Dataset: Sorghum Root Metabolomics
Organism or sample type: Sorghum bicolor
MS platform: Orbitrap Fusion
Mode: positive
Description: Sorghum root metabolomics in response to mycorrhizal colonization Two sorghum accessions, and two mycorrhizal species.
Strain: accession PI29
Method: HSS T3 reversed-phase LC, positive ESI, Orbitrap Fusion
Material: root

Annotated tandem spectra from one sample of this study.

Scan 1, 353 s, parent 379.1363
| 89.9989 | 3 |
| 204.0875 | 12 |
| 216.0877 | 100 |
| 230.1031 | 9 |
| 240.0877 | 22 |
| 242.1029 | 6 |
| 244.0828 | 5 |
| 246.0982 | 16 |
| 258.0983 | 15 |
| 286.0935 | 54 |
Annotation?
Likely formula C15H18N6O6 ([M+H]+, ion C15H19N6O6+).
Ranked candidates for C15H18N6O6 [M+H]+: 22% COC(=O)NC(C(=O)O)C(O)Cc1c(C)nc2n(C)c3nc[nH]c3c(=O)n12 (in silico); 78% not listed
Assigned peaks: 258.0983 C12H12N5O2+; 246.0982 C11H12N5O2+; 244.0828 C11H10N5O2+; 242.1029 C12H12N5O+; 240.0877 C12H10N5O+; 230.1031 C11H12N5O+; 216.0877 C10H10N5O+; 204.0875 C9H10N5O+

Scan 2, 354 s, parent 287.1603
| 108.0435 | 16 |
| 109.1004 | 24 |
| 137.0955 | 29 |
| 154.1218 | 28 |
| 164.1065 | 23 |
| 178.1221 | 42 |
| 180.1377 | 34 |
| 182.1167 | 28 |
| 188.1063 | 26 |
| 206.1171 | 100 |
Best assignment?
Likely formula C13H22N2O5 ([M+H]+, ion C13H23N2O5+). Likely class: Carboxylic acids and derivatives.
Assigned peaks: 206.1171 C12H16NO2+ (CH7NO3 lost); 188.1063 C12H14NO+ (CH9NO4 lost); 182.1167 C10H16NO2+; 180.1377 C11H18NO+; 178.1221 C11H16NO+; 164.1065 C10H14NO+; 154.1218 C9H16NO+; 137.0955 C9H13O+; 109.1004 C8H13+; 108.0435 C6H6NO+

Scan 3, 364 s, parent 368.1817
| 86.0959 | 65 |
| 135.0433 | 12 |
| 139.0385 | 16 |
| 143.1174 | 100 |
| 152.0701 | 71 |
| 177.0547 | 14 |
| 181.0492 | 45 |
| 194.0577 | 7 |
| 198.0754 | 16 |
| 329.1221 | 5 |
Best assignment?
Likely formula C17H25N3O6 ([M+H]+, ion C17H26N3O6+). Likely class: Carboxylic acids and derivatives.
Ranked candidates for C17H25N3O6 [M+H]+: 7% CC(C)CC(N)C(=O)NCC(=O)NC(Cc1ccc(O)c(O)c1)C(=O)O (in silico); 5% CC(C)CC(NC(=O)CN)C(=O)NC(Cc1ccc(O)c(O)c1)C(=O)O (in silico); 88% not listed
Assigned peaks: 198.0754 C9H12NO4+; 181.0492 C9H9O4+; 177.0547 C10H9O3+; 152.0701 C8H10NO2+; 143.1174 C7H15N2O+; 139.0385 C7H7O3+; 135.0433 C8H7O2+; 86.0959 C5H12N+

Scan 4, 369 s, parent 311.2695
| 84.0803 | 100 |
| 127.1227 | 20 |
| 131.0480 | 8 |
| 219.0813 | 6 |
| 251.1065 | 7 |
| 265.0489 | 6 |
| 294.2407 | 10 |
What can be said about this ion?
Ion formula C18H35N2O2+; adduct and structure open.
Assigned peaks: 131.0480 C9H7O+; 127.1227 C7H15N2+; 84.0803 C5H10N+

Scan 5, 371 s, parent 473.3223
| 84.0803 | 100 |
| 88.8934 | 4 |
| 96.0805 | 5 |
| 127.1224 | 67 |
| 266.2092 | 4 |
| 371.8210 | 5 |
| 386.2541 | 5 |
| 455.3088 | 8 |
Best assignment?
C24H45N2O7+ fits the precursor and fragments; [M+H]+ of C24H44N2O7. Structure not assigned.
Assigned peaks: 455.3088 C24H43N2O6+ (H2O lost); 127.1224 C7H15N2+; 96.0805 C6H10N+; 84.0803 C5H10N+

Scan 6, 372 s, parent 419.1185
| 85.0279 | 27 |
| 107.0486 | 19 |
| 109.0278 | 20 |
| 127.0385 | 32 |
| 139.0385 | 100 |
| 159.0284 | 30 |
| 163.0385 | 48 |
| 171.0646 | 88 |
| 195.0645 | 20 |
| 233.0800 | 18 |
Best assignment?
Ion formula C17H23O12+; adduct and structure open. Likely class: Organooxygen compounds.
Assigned peaks: 233.0800 C13H13O4+; 195.0645 C10H11O4+; 171.0646 C8H11O4+; 163.0385 C9H7O3+; 159.0284 C6H7O5+; 139.0385 C7H7O3+; 127.0385 C6H7O3+; 109.0278 C6H5O2+; 107.0486 C7H7O+; 85.0279 C4H5O2+

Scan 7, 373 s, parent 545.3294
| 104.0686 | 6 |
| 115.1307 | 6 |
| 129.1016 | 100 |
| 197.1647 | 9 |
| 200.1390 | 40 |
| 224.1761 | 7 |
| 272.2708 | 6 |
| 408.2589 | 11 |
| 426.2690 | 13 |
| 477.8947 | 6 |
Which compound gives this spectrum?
Likely formula C24H44N6O8 ([M+H]+, ion C24H45N6O8+). Likely class: Carboxylic acids and derivatives.
Assigned peaks: 426.2690 C20H36N5O5+; 200.1390 C9H18N3O2+; 197.1647 C11H21N2O+; 129.1016 C6H13N2O+

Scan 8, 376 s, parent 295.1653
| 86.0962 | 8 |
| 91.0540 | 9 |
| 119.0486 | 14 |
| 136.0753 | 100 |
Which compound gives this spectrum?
H-Tyr-Leu-OH, CC(C)CC(NC(=O)C(N)Cc1ccc(O)cc1)C(=O)O or a close isomer (C15H22N2O4, [M+H]+). Likely class: Carboxylic acids and derivatives.
Ranked candidates for C15H22N2O4 [M+H]+: 40% H-Tyr-Leu-OH, CC(C)CC(NC(=O)C(N)Cc1ccc(O)cc1)C(=O)O; 9% H-Tyr-Ile-OH, CCC(C)C(NC(=O)C(N)Cc1ccc(O)cc1)C(=O)O; 51% not listed
Assigned peaks: 136.0753 C8H10NO+; 119.0486 C8H7O+; 91.0540 C7H7+; 86.0962 C5H12N+
